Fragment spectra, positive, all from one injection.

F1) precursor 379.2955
{50.0656, 5}
{67.0548, 6} "C5H7+"
{70.0657, 5} "C4H8N+"
{72.0811, 65} "C4H10N+"
{81.0700, 8} "C6H9+"
{87.8807, 5}
{93.0694, 5} "C7H9+"
{109.1011, 6} "C8H13+"
{133.1014, 10} "C10H13+"
{147.1168, 7} "C11H15+"
{245.1909, 6}
{246.8996, 6}
{281.1892, 5}
{344.2615, 9}
{361.2872, 7}
{362.2692, 9} "C22H36NO3+ loss of NH3"
{379.2954, 100} "precursor"
Best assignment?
The ion is C22H39N2O3+. Estimated probability 0.99. Elutes at 270 s.

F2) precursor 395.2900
{67.0544, 13} "C5H7+"
{70.0654, 100} "C4H8N+"
{81.0700, 14} "C6H9+"
{87.0917, 48} "C4H11N2+"
{88.0757, 4}
{95.0854, 7} "C7H11+"
{109.1010, 6} "C8H13+"
{147.0811, 5} "C10H11O+"
{151.0751, 6} "C9H11O2+"
{161.1320, 4}
{163.0753, 6} "C10H11O2+"
{175.1104, 4}
{180.1016, 4} "C10H14NO2+"
{185.0946, 4}
{245.1884, 6}
{255.1743, 4}
{273.1843, 4}
{330.2434, 17} "C21H32NO2+ loss of CH7NO2"
{359.2686, 37} "C22H35N2O2+ loss of 2 H2O"
{360.2523, 5} "C22H34NO3+ loss of H2O + NH3"
{377.2793, 57} "C22H37N2O3+ loss of H2O"
{395.2910, 18} "precursor"
Which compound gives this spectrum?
Likely formula C22H38N2O4 ([M+H]+, ion C22H39N2O4+). Estimated probability 0.84. Elutes at 270 s.

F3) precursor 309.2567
{56.9637, 3}
{67.0546, 6} "C5H7+"
{81.0700, 17} "C6H9+"
{91.9114, 5}
{93.0698, 6} "C7H9+"
{95.0856, 6} "C7H11+"
{103.1131, 3}
{107.0857, 6} "C8H11+"
{109.1012, 6} "C8H13+"
{135.1167, 5} "C10H15+"
{145.1014, 4} "C11H13+"
{147.1172, 6} "C11H15+"
{149.1322, 6} "C11H17+"
{159.1175, 15} "C12H15+"
{161.1319, 7} "C12H17+"
{185.1330, 4} "C14H17+"
{199.1478, 8} "C15H19+"
{201.1640, 5} "C15H21+"
{213.1647, 8}
{253.1942, 5} "C19H25+ loss of C4H8"
{298.9763, 3}
{309.2566, 100} "precursor"
Identity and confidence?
The ion is C23H33+. This ion alone may not settle the call. Estimated probability 0.93. Elutes at 272 s.

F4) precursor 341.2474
{78.0172, 5}
{81.0699, 6} "C6H9+"
{83.0856, 6} "C6H11+"
{93.0695, 7} "C7H9+"
{95.0854, 12} "C7H11+"
{107.0855, 9} "C8H11+"
{145.1013, 6} "C11H13+"
{159.1168, 13} "C12H15+"
{171.1169, 11} "C13H15+"
{173.1316, 7} "C13H17+"
{213.1638, 10} "C16H21+"
{281.2260, 9} "C21H29+ loss of C2H4O2"
{323.2343, 8}
{341.2473, 100} "precursor"
Annotation?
The ion is C23H33O2+. Estimated probability 1.00. Elutes at 275 s.

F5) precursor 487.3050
{55.0547, 11} "C4H7+"
{81.0700, 9} "C6H9+"
{95.0853, 24} "C7H11+"
{119.0854, 24} "C9H11+"
{121.1010, 22} "C9H13+"
{133.1010, 12} "C10H13+"
{145.1009, 24} "C11H13+"
{149.0958, 100} "C10H13O+"
{159.1161, 11} "C12H15+"
{161.1324, 41} "C12H17+"
{173.1328, 27} "C13H17+"
{185.1324, 39} "C14H17+"
{187.1478, 28} "C14H19+"
{199.1474, 12} "C15H19+"
{203.1417, 9}
{217.1594, 13} "C15H21O+"
{233.1529, 11} "C15H21O2+"
{423.2886, 25} "C28H39O3+ loss of CH2O2 + H2O"
{441.2993, 21} "C28H41O4+ loss of CH2O2"
{465.2505, 13}
{469.2916, 12}
{487.3051, 30} "precursor"
What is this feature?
The ion is C29H43O6+. Estimated probability 1.00. Elutes at 275 s.

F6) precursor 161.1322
{51.9089, 3}
{69.0701, 4} "C5H9+ loss of C7H8"
{81.0700, 4} "C6H9+ loss of C6H8"
{84.9598, 4}
{91.0542, 13} "C7H7+ loss of C5H10"
{105.0697, 42} "C8H9+ loss of C4H8"
{119.0853, 45} "C9H11+ loss of C3H6"
{133.0655, 4}
{133.1006, 27} "C10H13+ loss of C2H4"
{147.8349, 3}
{161.1323, 100} "precursor"
Identity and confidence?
The ion is C12H17+. Estimated probability 1.00. Elutes at 276 s.

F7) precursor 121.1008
{55.0546, 6} "C4H7+ loss of C5H6"
{62.9294, 11}
{67.0543, 7} "C5H7+ loss of C4H6"
{70.9421, 6}
{71.9403, 5}
{78.9971, 9}
{79.0543, 75} "C6H7+ loss of C3H6"
{88.9521, 6}
{91.0538, 33} "C7H7+ loss of C2H6"
{91.0932, 6}
{93.0698, 100} "C7H9+ loss of C2H4"
{94.0730, 6}
{97.0075, 32}
{103.0545, 8}
{105.0698, 29} "C8H9+ loss of CH4"
{116.9658, 13}
{118.9093, 6}
{121.1010, 97} "precursor"
Identity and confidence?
The ion is C9H13+. Estimated probability 1.00. Elutes at 277 s.

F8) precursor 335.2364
{81.0699, 7} "C6H9+"
{95.0854, 7} "C7H11+"
{119.0851, 5} "C9H11+"
{121.1014, 5} "C9H13+"
{151.9631, 4}
{169.1008, 5} "C13H13+"
{181.1009, 5} "C14H13+"
{183.1169, 7} "C14H15+"
{199.1484, 5} "C15H19+"
{209.1324, 91} "C16H17+"
{210.1358, 6}
{211.1482, 4} "C16H19+"
{225.1640, 4}
{227.1426, 49} "C16H19O+"
{235.1482, 21} "C18H19+"
{249.1640, 4} "C19H21+ loss of C5H10O"
{253.1582, 20} "C18H21O+ loss of C6H10"
{275.1758, 4}
{279.1751, 5} "C20H23O+ loss of C4H8"
{293.2251, 4} "C22H29+ loss of C2H2O"
{317.2266, 70} "C24H29+ loss of H2O"
{335.2372, 100} "precursor"
Annotation?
Ion formula probably C24H31O+. Estimated probability 0.85. Elutes at 277 s.

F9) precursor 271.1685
{79.9538, 7}
{81.0702, 6} "C6H9+"
{95.0854, 8} "C7H11+"
{95.9546, 6}
{143.0853, 82} "C11H11+"
{145.1005, 8} "C11H13+"
{170.1087, 25} "C13H14+•"
{171.1165, 9} "C13H15+"
{193.1015, 11} "C15H13+ loss of C3H10O2"
{209.1315, 13} "C16H17+ loss of C2H6O2"
{211.1467, 9}
{225.1644, 9} "C17H21+ loss of CH2O2"
{235.1480, 100} "C18H19+ loss of 2 H2O"
{253.1582, 37} "C18H21O+ loss of H2O"
{253.1956, 13}
{262.1182, 7}
Identity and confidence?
The ion is C18H23O2+. Estimated probability 0.99. Elutes at 277 s.

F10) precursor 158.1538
{57.0703, 12} "C4H9+"
{102.0912, 47} "C5H12NO+ loss of C4H8"
{125.0021, 2}
{158.1538, 100} "precursor"
Which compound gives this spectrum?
Likely formula C9H19NO ([M+H]+, ion C9H20NO+). Estimated probability 0.98. Elutes at 278 s.

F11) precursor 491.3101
{69.0703, 7} "C5H9+"
{84.0808, 100} "C5H10N+"
{86.0965, 8} "C5H12N+"
{100.1118, 8} "C6H14N+"
{107.0853, 6} "C8H11+"
{126.0913, 7} "C7H12NO+"
{128.0705, 11} "C6H10NO2+"
{128.1067, 8} "C7H14NO+"
{130.0862, 50} "C6H12NO2+"
{133.1005, 5} "C10H13+"
{166.1590, 21} "C11H20N+"
{173.1322, 7} "C13H17+"
{175.1485, 5} "C13H19+"
{183.1853, 17} "C11H23N2+"
{255.1703, 41} "C13H23N2O3+"
{327.1957, 24} "C21H27O3+"
{404.2304, 6}
{405.2363, 9} "C22H33N2O5+ loss of C5H10O"
{410.2715, 9}
{455.2900, 23} "C27H39N2O4+ loss of 2 H2O"
{473.3004, 96} "C27H41N2O5+ loss of H2O"
{491.3094, 37} "precursor"
Identity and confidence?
Ion formula probably C27H43N2O6+. Estimated probability 0.77. Elutes at 279 s.

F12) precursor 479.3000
{95.0855, 6} "C7H11+"
{99.0439, 6} "C5H7O2+"
{126.0216, 6}
{143.0858, 4} "C11H11+"
{145.1018, 5} "C11H13+"
{147.1168, 6} "C11H15+"
{159.1167, 5} "C12H15+"
{169.1029, 3}
{171.1170, 3}
{191.1062, 3}
{199.1474, 5} "C15H19+"
{241.1955, 4} "C18H25+"
{251.1793, 30} "C19H23+"
{269.1894, 89} "C19H25O+"
{270.1922, 10}
{287.2000, 100} "C19H27O2+"
{288.2043, 5}
{305.2112, 30} "C19H29O3+"
{479.3000, 16} "precursor"
Best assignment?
Likely formula C27H42O7 ([M+H]+, ion C27H43O7+). Class: Steroids and steroid derivatives. Estimated probability 0.96. Elutes at 282 s.

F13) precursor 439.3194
{81.0699, 44} "C6H9+"
{95.0854, 56} "C7H11+"
{105.0695, 32} "C8H9+"
{107.0855, 54} "C8H11+"
{109.1013, 37} "C8H13+"
{119.0854, 40} "C9H11+"
{121.1011, 39} "C9H13+"
{131.0853, 25} "C10H11+"
{133.1009, 49} "C10H13+"
{135.1172, 23} "C10H15+"
{145.1011, 45} "C11H13+"
{147.1165, 30} "C11H15+"
{159.1166, 51} "C12H15+"
{161.1321, 63} "C12H17+"
{163.1487, 23} "C12H19+"
{173.1324, 44} "C13H17+"
{175.1481, 31} "C13H19+"
{187.1481, 23} "C14H19+"
{201.1633, 46} "C15H21+"
{203.1787, 35} "C15H23+"
{215.1787, 41} "C16H23+"
{439.3194, 100} "precursor"
Annotation?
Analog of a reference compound (CC(=CCCC(C)C1CCC2(C)C3=CCC4C(C)(C)C(=O)CCC4(C)C3CCC12C)C(=O)O); mass difference -16.0313, -CH4. So [M+H]+ of C29H42O3. The scaffold is a hypothesis. Elutes at 282 s.

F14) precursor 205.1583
{81.0698, 28} "C6H9+"
{91.0542, 18} "C7H7+"
{93.0698, 25} "C7H9+"
{95.0855, 29} "C7H11+"
{105.0698, 100} "C8H9+"
{107.0856, 36} "C8H11+ loss of C6H10O"
{109.1009, 9} "C8H13+ loss of C6H8O"
{113.9635, 59}
{117.0697, 25} "C9H9+ loss of C5H12O"
{119.0854, 47} "C9H11+ loss of C5H10O"
{120.0889, 7}
{121.1006, 29} "C9H13+ loss of C5H8O"
{131.0852, 47} "C10H11+ loss of C4H10O"
{131.9743, 20}
{133.1008, 42} "C10H13+ loss of C4H8O"
{145.1010, 81} "C11H13+ loss of C3H8O"
{147.1165, 21} "C11H15+ loss of C3H6O"
{159.1169, 50} "C12H15+ loss of C2H6O"
{161.1325, 33} "C12H17+ loss of C2H4O"
{177.1637, 24} "C13H21+ loss of CO"
{187.1478, 74} "C14H19+ loss of H2O"
{205.1587, 66} "precursor"
What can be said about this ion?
The ion is C14H21O+. Estimated probability 1.00. Elutes at 283 s.

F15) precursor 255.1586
{57.0704, 10} "C4H9+"
{95.0855, 7} "C7H11+"
{109.1010, 19} "C8H13+"
{125.0958, 7} "C8H13O+"
{135.0805, 3}
{137.0963, 9} "C9H13O+"
{139.0753, 15} "C8H11O2+"
{149.1321, 11} "C11H17+"
{151.1479, 13} "C11H19+"
{167.1430, 10} "C11H19O+ loss of C3H4O3"
{191.1425, 5} "C13H19O+ loss of CH2O2 + H2O"
{195.1378, 100} "C12H19O2+ loss of C2H4O2"
{196.1409, 5}
{232.9279, 5}
{255.1583, 8} "precursor"
Annotation?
Likely formula C14H22O4 ([M+H]+, ion C14H23O4+). Estimated probability 0.90. Elutes at 286 s.

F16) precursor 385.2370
{93.0697, 4} "C7H9+"
{95.0855, 6} "C7H11+"
{105.0694, 4} "C8H9+"
{107.0856, 4} "C8H11+"
{123.0791, 4}
{147.1177, 6} "C11H15+"
{159.0807, 5} "C11H11O+"
{170.8033, 5}
{173.0966, 15} "C12H13O+"
{207.1165, 5} "C16H15+"
{207.2093, 4}
{216.1143, 9} "C14H16O2+•"
{266.1670, 6} "C19H22O+•"
{367.2265, 26} "C24H31O3+ loss of H2O"
{385.2362, 100} "precursor"
Identity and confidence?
The ion is C24H33O4+. Estimated probability 0.95. Elutes at 292 s.

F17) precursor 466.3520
{81.0702, 4} "C6H9+"
{91.9122, 5}
{95.0860, 4}
{101.9481, 3}
{147.1165, 3}
{159.1169, 6} "C12H15+"
{172.1371, 3}
{198.8533, 4}
{271.3101, 3}
{395.2928, 39} "C27H39O2+ loss of H9NO3"
{413.3044, 100} "C27H41O3+ loss of 2 H2O + NH3"
{414.3083, 15}
What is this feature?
Likely formula C27H44O5 ([M+NH4]+, ion C27H48NO5+). Class: Steroids and steroid derivatives. Estimated probability 0.93. Elutes at 295 s.
Ranked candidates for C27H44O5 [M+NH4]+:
7beta,12alpha-Dihydroxy-3-oxo-5beta-cholestan-26-oic acid, CC(CCCC(C)C1CCC2C3C(O)CC4CC(=O)CCC4(C)C3CC(O)C12C)C(=O)O (14%)
none of these (86%)

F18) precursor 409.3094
{81.0698, 26} "C6H9+"
{95.0853, 48} "C7H11+"
{107.0853, 33} "C8H11+"
{109.1011, 27} "C8H13+"
{121.1010, 22} "C9H13+"
{133.1012, 20} "C10H13+"
{135.0804, 41} "C9H11O+"
{135.1167, 18} "C10H15+"
{145.1011, 24} "C11H13+"
{147.1165, 32} "C11H15+"
{159.1168, 40} "C12H15+"
{161.1327, 24} "C12H17+"
{163.1483, 25} "C12H19+"
{173.1325, 34} "C13H17+"
{175.1484, 18} "C13H19+"
{185.1325, 19} "C14H17+"
{187.1486, 22} "C14H19+"
{189.1274, 24} "C13H17O+"
{189.1635, 16} "C14H21+"
{199.1479, 17} "C15H19+"
{391.2989, 37} "C28H39O+ loss of H2O"
{409.3098, 100} "precursor"
Identity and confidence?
Ion formula probably C28H41O2+. Estimated probability 0.70. Elutes at 297 s.

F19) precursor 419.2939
{81.0699, 10} "C6H9+"
{95.0854, 18} "C7H11+"
{107.0855, 7} "C8H11+"
{119.0856, 10} "C9H11+"
{121.1011, 8} "C9H13+"
{131.0852, 7} "C10H11+"
{133.1008, 15} "C10H13+"
{143.0854, 6} "C11H11+"
{145.1005, 30} "C11H13+"
{159.1166, 9} "C12H15+"
{161.1328, 8} "C12H17+"
{171.1165, 9} "C13H15+"
{173.1327, 32} "C13H17+"
{175.1481, 8} "C13H19+"
{183.1161, 9} "C14H15+"
{185.1324, 47} "C14H17+"
{187.1479, 58} "C14H19+"
{199.1479, 36} "C15H19+"
{201.1642, 8} "C15H21+"
{213.1628, 6} "C16H21+"
{227.1794, 7} "C17H23+"
{419.2936, 100} "precursor"
Identity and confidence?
The ion is C29H39O2+. Estimated probability 0.91. Elutes at 297 s.

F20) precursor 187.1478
{88.0216, 12}
{91.0548, 2}
{93.0700, 2}
{95.0856, 2}
{105.0695, 4} "C8H9+ loss of C6H10"
{117.0697, 2}
{119.0853, 7} "C9H11+ loss of C5H8"
{131.0854, 12} "C10H11+ loss of C4H8"
{145.1009, 62} "C11H13+ loss of C3H6"
{146.1042, 3}
{159.1163, 13} "C12H15+ loss of C2H4"
{172.1240, 4}
{187.1478, 100} "precursor"
Annotation?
The ion is C14H19+. May be an in-source fragment. Estimated probability 1.00. Elutes at 297 s.

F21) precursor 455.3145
{81.0700, 16} "C6H9+"
{95.0854, 35} "C7H11+"
{107.0855, 27} "C8H11+"
{119.0853, 20} "C9H11+"
{121.1007, 22} "C9H13+"
{133.1009, 20} "C10H13+"
{135.1166, 16} "C10H15+"
{145.1011, 21} "C11H13+"
{147.1169, 19} "C11H15+"
{149.1322, 16} "C11H17+"
{159.1167, 48} "C12H15+"
{161.1325, 23} "C12H17+"
{173.1317, 22} "C13H17+"
{175.1481, 18} "C13H19+"
{185.1319, 27} "C14H17+"
{187.1479, 31} "C14H19+"
{199.1473, 17} "C15H19+"
{201.1636, 19} "C15H21+"
{231.1363, 18}
{409.3105, 16} "C28H41O2+ loss of CH2O2"
{437.3023, 29}
{455.3135, 100} "precursor"
Identity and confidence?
Level 3: related to the [M+H-H2O]+ ion of Asiatic Acid, CC1CCC2(C(=O)O)CCC3(C)C(=CCC4C5(C)CC(O)C(O)C(C)(CO)C5CCC43C)C2C1C, with -CH4 (-16.0313 Da). That gives C29H43O4+. The scaffold is a hypothesis. Elutes at 298 s.

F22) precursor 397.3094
{69.0704, 5} "C5H9+"
{81.0698, 10} "C6H9+"
{93.0701, 7} "C7H9+"
{95.0492, 5} "C6H7O+"
{95.0854, 19} "C7H11+"
{97.1012, 6} "C7H13+"
{105.0696, 5} "C8H9+"
{107.0851, 8} "C8H11+"
{109.1007, 8} "C8H13+"
{119.0858, 6} "C9H11+"
{121.1012, 9} "C9H13+"
{133.1011, 11} "C10H13+"
{145.1010, 15} "C11H13+"
{147.1163, 5} "C11H15+"
{159.1166, 9} "C12H15+"
{161.1316, 5} "C12H17+"
{173.1320, 8} "C13H17+"
{213.1638, 10} "C16H21+"
{227.1792, 5} "C17H23+"
{241.1953, 9} "C18H25+"
{379.2971, 5}
{397.3093, 100} "precursor"
What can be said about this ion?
The ion is C27H41O2+. Class: Steroids and steroid derivatives. Estimated probability 1.00. Elutes at 301 s.

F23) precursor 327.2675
{81.0699, 6} "C6H9+"
{93.0699, 8} "C7H9+"
{95.0855, 10} "C7H11+"
{105.0696, 6} "C8H9+"
{107.0853, 17} "C8H11+"
{109.1012, 7} "C8H13+"
{119.0853, 10} "C9H11+"
{121.1010, 9} "C9H13+"
{133.1008, 6} "C10H13+"
{145.1010, 10} "C11H13+"
{147.1167, 20} "C11H15+"
{149.1323, 11} "C11H17+"
{159.1166, 10} "C12H15+"
{161.1324, 15} "C12H17+"
{163.1477, 7} "C12H19+"
{199.1480, 8} "C15H19+"
{201.1631, 15} "C15H21+"
{213.1633, 8} "C16H21+"
{215.1792, 100} "C16H23+"
{216.1826, 7}
{309.2569, 34} "C23H33+ loss of H2O"
{327.2675, 82} "precursor"
What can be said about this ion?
The ion is C23H35O+. Class: Steroids and steroid derivatives. Estimated probability 1.00. Elutes at 307 s.
Ranked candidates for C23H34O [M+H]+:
C=C1C=CCC23CCC4C(CCC5CC(O)CCC54C)C2CCC13 (7%)
C#CC(C)C1CCC2C3CC=C4CC(O)CCC4(C)C3CCC12C (6%)
CC1CC(O)CC2CCC3=C4CCC5CCCCC5C4=CCC3C12 (3%)
none of these (84%)

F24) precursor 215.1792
{84.9600, 17}
{95.0851, 4} "C7H11+"
{105.0698, 5} "C8H9+"
{107.0856, 13} "C8H11+"
{107.9282, 3}
{119.0861, 6} "C9H11+ loss of C7H12"
{121.1012, 5} "C9H13+ loss of C7H10"
{131.0859, 3} "C10H11+ loss of C6H12"
{133.1015, 7} "C10H13+ loss of C6H10"
{145.1013, 7} "C11H13+ loss of C5H10"
{158.9278, 13}
{159.1172, 20} "C12H15+ loss of C4H8"
{173.1328, 12} "C13H17+ loss of C3H6"
{176.9388, 16}
{187.1480, 5} "C14H19+ loss of C2H4"
{204.9334, 4}
{215.1791, 100} "precursor"
Identity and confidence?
The ion is C16H23+. Estimated probability 1.00. Elutes at 309 s.

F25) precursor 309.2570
{66.9958, 4}
{71.0858, 4} "C5H11+"
{91.9149, 6}
{93.0701, 6} "C7H9+"
{95.0855, 22} "C7H11+"
{97.1008, 5} "C7H13+"
{98.0549, 4}
{107.0853, 7} "C8H11+"
{133.1013, 7} "C10H13+"
{145.1007, 6} "C11H13+"
{147.1170, 9} "C11H15+"
{161.1327, 5} "C12H17+"
{173.1328, 5} "C13H17+"
{201.1633, 5} "C15H21+"
{213.1631, 5} "C16H21+ loss of C7H12"
{277.2160, 18}
{281.3148, 5}
{309.2568, 100} "precursor"
What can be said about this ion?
The ion is C23H33+. Estimated probability 0.91. Elutes at 309 s.
Ranked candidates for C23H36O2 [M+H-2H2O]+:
Dimepregnen, CC(=O)C1C(C)CC2C3CC(C)C4=CC(O)CCC4(C)C3CCC21C (13%)
C=CC1CCC2C3CCC4CC(OC(C)=O)CCC4(C)C3CCC12C (4%)
none of these (83%)

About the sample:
Organism or sample type: Mus musculus
MS platform: Q Exactive
Study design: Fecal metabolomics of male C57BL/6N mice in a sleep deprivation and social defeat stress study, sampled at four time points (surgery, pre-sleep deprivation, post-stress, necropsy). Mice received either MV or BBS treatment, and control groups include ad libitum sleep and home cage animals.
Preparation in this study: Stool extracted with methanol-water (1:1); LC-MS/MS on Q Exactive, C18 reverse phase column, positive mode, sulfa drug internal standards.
This injection: treatment: MV; sleep: sleep deprivation; material: stool; extract: methanol-water (1:1); latitude and longitude as deposited: 42.06 N, 87.67 W; strain: C57BL/6N; method: C18 reverse phase, positive mode, Q Exactive; time: post stress
Project: ONR Primary - Stool
